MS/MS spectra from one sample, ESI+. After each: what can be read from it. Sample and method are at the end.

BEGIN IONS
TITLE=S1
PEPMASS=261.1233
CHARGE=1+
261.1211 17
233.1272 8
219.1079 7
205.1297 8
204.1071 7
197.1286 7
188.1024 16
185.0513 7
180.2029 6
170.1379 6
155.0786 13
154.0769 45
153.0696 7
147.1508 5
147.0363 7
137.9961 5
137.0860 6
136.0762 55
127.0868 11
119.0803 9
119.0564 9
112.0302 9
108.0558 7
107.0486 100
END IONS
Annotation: Formula C14H16N2O3, ion [M+H]+. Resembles cyclo(tyrosyl-prolyl) (O=C1NC(Cc2ccc(O)cc2)C(=O)N2CCCC12) but not peak for peak; possibly an isomer. Belongs to Organic acids and derivatives > Carboxylic acids and derivatives. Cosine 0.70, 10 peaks. Retention 1.3 min.
Annotated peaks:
261.1211: C14H17N2O3+ precursor
233.1272: C13H17N2O2+
153.0696: C12H9+
136.0762: C8H10NO+
127.0868: C6H11N2O+
107.0486: C7H7O+

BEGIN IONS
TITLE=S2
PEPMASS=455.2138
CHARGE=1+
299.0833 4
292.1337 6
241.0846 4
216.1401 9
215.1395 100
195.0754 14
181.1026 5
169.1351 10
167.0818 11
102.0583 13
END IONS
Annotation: Ion C20H31N4O8+, likely [M+H]+ of C20H30N4O8; structure open. Class: Polypeptides. Confidence 0.94. Retention 2.2 min.
Annotated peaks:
292.1337: C19H18NO2+
241.0846: C15H13O3+
215.1395: C10H19N2O3+
195.0754: C9H11N2O3+
167.0818: C8H11N2O2+
Candidates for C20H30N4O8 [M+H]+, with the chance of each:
22% CC(C)C(NC(=O)C1CCCN1C(=O)C(CCC(=O)O)NC(=O)C1CCC(=O)N1)C(=O)O (in silico)
78% not listed

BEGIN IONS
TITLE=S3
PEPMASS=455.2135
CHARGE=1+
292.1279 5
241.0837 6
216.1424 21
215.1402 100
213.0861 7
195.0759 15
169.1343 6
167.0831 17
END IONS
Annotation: Ion C20H31N4O8+, likely [M+H]+ of C20H30N4O8; structure open. Class: Polypeptides. Confidence 0.96. Retention 2.3 min.
Annotated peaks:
292.1279: C14H18N3O4+
215.1402: C10H19N2O3+
213.0861: C9H13N2O4+
195.0759: C9H11N2O3+
169.1343: C9H17N2O+
Candidates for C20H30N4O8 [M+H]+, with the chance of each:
22% CC(C)C(NC(=O)C1CCCN1C(=O)C(CCC(=O)O)NC(=O)C1CCC(=O)N1)C(=O)O (in silico)
78% not listed

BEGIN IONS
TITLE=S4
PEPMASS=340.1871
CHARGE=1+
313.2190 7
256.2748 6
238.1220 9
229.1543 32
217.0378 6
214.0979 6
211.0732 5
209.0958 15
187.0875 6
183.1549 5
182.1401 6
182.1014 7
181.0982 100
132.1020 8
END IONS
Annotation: Ion C16H26N3O5+, likely [M+H]+ of C16H25N3O5; structure open. Confidence 0.92. Retention 2.8 min.
Annotated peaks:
229.1543: C11H21N2O3+
211.0732: C14H11O2+
209.0958: C15H13O+
187.0875: C11H11N2O+
181.0982: C9H13N2O2+
132.1020: C6H14NO2+
Candidates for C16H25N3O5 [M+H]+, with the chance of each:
6% CCC(C)C(NC(=O)C1CCCN1C(=O)C1CCC(=O)N1)C(=O)O (in silico)
4% CC(C)CC(NC(=O)C1CCCN1C(=O)C1CCC(=O)N1)C(=O)O (in silico)
90% not listed

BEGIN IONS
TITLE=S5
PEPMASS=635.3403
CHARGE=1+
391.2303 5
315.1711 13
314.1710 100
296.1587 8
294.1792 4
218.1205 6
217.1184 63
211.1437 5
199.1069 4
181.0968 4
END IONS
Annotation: Ion C30H47N6O9+, likely [M+H]+ of C30H46N6O9; structure open. Class: Polypeptides. Confidence 0.93. Retention 3.0 min.
Annotated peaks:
314.1710: C14H24N3O5+
296.1587: C14H22N3O4+
211.1437: C11H19N2O2+
199.1069: C9H15N2O3+
181.0968: C9H13N2O2+
Candidates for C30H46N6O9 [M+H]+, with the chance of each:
13% CC(C)CC(NC(=O)C1CCCN1C(=O)C1CCC(=O)N1)C(=O)N1CCCC1C(=O)N1CCCC1C(=O)NC(C(=O)O)C(C)O (in silico)
3% CCC(C)C(NC(=O)C1CCCN1C(=O)C1CCC(=O)N1)C(=O)N1CCCC1C(=O)N1CCCC1C(=O)NC(C(=O)O)C(C)O (in silico)
84% not listed

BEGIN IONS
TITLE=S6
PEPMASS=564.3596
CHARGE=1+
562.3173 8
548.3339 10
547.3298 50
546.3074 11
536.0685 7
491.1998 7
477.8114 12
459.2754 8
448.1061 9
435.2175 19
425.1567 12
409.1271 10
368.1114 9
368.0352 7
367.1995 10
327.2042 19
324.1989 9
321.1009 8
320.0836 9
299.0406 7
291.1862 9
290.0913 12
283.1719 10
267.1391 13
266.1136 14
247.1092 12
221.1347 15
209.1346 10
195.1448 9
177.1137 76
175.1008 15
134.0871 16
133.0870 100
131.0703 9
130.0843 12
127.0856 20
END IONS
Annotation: Composition C24H54NO13+; not identified further. Class: Organooxygen compounds. Confidence 0.94. Retention 3.2 min.
Annotated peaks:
547.3298: C24H51O13+
459.2754: C20H43O11+
321.1009: C9H21O12+
267.1391: C18H19O2+
247.1092: C18H15O+
133.0870: C6H13O3+
131.0703: C6H11O3+

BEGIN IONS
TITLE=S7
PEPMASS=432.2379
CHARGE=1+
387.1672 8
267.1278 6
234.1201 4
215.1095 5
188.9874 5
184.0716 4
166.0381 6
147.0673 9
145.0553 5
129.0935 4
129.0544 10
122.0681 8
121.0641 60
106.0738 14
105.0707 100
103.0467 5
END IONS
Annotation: Ion C24H34NO6+, likely [M+NH4]+ of C24H30O6; structure open. Confidence 0.94. Retention 5.0 min.
Annotated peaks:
129.0544: C6H9O3+
121.0641: C8H9O+
105.0707: C8H9+

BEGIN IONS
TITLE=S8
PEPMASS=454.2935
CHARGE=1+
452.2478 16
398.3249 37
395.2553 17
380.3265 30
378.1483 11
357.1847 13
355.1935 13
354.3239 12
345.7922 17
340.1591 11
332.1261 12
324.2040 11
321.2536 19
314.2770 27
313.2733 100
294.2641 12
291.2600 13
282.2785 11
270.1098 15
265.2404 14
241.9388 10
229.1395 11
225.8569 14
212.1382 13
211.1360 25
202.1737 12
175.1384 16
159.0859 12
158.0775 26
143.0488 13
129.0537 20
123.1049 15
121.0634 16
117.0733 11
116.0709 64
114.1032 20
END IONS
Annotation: Lipid: LPE 16:0 (C21H44NO7P, [M+H]+). Retention 6.0 min.
Annotated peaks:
395.2553: C19H40O6P+
321.2536: C17H38O3P+
313.2733: C19H37O3+
282.2785: C18H36NO+
270.1098: C9H21NO6P+
143.0488: C10H7O+
129.0537: C6H9O3+
121.0634: C8H9O+
116.0709: C5H10NO2+

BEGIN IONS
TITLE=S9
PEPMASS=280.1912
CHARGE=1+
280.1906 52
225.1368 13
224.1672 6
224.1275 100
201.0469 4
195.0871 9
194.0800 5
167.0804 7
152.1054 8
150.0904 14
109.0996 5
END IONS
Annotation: Ion C16H26NO3+, likely [M+H]+ of C16H25NO3; structure open. Confidence 0.93. Retention 6.0 min.
Annotated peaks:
280.1906: C16H26NO3+ precursor
224.1275: C12H18NO3+
194.0800: C10H12NO3+
152.1054: C9H14NO+
150.0904: C9H12NO+
109.0996: C8H13+

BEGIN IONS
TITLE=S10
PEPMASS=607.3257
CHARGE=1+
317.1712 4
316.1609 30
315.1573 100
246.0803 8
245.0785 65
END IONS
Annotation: Composition C34H48NaO8+; not identified further. Class: Benzene and substituted derivatives. Confidence 0.97. Retention 6.7 min.
Annotated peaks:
317.1712: C17H26NaO4+

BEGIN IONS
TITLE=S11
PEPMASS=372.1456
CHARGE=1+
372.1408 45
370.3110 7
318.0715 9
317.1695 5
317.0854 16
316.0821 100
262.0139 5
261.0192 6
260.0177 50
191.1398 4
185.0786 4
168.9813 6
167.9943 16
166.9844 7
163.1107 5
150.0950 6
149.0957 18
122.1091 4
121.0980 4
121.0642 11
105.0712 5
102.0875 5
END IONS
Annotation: Ion C21H26NOS2+, likely [M+H]+ of C21H25NOS2; structure open. Class: Benzothiazoles. Confidence 0.92. Retention 7.9 min.
Annotated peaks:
372.1408: C21H26NOS2+ precursor
316.0821: C17H18NOS2+
260.0177: C13H10NOS2+
167.9943: C7H6NS2+
163.1107: C11H15O+
150.0950: C6H16NOS+
149.0957: C10H13O+
121.0642: C8H9O+
Candidates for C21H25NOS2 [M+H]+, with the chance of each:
10% CC(C)(C)c1cc(Sc2nc3ccccc3s2)cc(C(C)(C)C)c1O (in silico)
6% CC(C)(C)c1cc(Sc2nc3ccccc3s2)c(O)c(C(C)(C)C)c1 (in silico)
84% not listed

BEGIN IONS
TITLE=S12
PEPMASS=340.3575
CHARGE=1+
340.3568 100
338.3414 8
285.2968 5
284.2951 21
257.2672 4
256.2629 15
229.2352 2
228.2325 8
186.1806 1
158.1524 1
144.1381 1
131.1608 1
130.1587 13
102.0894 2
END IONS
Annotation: Ion C22H46NO+, likely [M+H]+ of C22H45NO; structure open. Class: Fatty Acyls. Confidence 0.98. Retention 8.8 min.
Annotated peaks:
340.3568: C22H46NO+ precursor
284.2951: C18H38NO+
256.2629: C16H34NO+
228.2325: C14H30NO+
158.1524: C9H20NO+
144.1381: C8H18NO+
130.1587: C8H20N+
Candidates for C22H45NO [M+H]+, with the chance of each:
30% N,N-dibutyltetradecanamide, CCCCCCCCCCCCCC(=O)N(CCCC)CCCC
70% not listed

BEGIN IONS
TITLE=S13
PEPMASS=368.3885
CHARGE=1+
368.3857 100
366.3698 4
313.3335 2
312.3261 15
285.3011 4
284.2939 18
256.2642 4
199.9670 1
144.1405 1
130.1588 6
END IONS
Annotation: Ion C24H50NO+, likely [M+H]+ of C24H49NO; structure open. Class: Fatty Acyls. Confidence 0.99. Retention 9.2 min.
Annotated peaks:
368.3857: C24H50NO+ precursor
312.3261: C20H42NO+
284.2939: C18H38NO+
256.2642: C16H34NO+
130.1588: C8H20N+

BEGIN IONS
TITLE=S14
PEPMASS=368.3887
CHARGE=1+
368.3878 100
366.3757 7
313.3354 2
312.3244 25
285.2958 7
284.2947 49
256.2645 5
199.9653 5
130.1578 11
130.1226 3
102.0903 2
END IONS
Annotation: Ion C24H50NO+, likely [M+H]+ of C24H49NO; structure open. Class: Fatty Acyls. Confidence 0.96. Retention 9.3 min.
Annotated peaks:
368.3878: C24H50NO+ precursor
312.3244: C20H42NO+
284.2947: C18H38NO+
256.2645: C16H34NO+
130.1578: C8H20N+
130.1226: C7H16NO+
102.0903: C5H12NO+

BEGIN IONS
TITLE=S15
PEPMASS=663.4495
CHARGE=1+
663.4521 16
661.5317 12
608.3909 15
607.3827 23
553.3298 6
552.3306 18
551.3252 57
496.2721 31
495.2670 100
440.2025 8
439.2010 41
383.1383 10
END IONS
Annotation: Tris(2,4-di-tert-butylphenyl)phosphate, C42H63O4P, [M+H]+, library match (level 2). SMILES CC(C)(C)c1ccc(OP(=O)(Oc2ccc(C(C)(C)C)cc2C(C)(C)C)Oc2ccc(C(C)(C)C)cc2C(C)(C)C)c(C(C)(C)C)c1. (Organic phosphoric acids and derivatives). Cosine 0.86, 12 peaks. Retention 10.3 min.
Annotated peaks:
663.4521: C42H64O4P+ precursor
551.3252: C34H48O4P+
495.2670: C30H40O4P+
439.2010: C26H32O4P+
383.1383: C22H24O4P+

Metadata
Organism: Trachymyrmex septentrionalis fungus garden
Mass spectrometer: maXis
Method: C18 UHPLC, maXis Q-TOF ESI
Extract: DCM:MeOH 2:1
Material: fungus garden
Title: 20180213 NSF FGA metadata MassIVE
Keywords: Fungus-growing Ants, Trachymyrmex septentrionalis
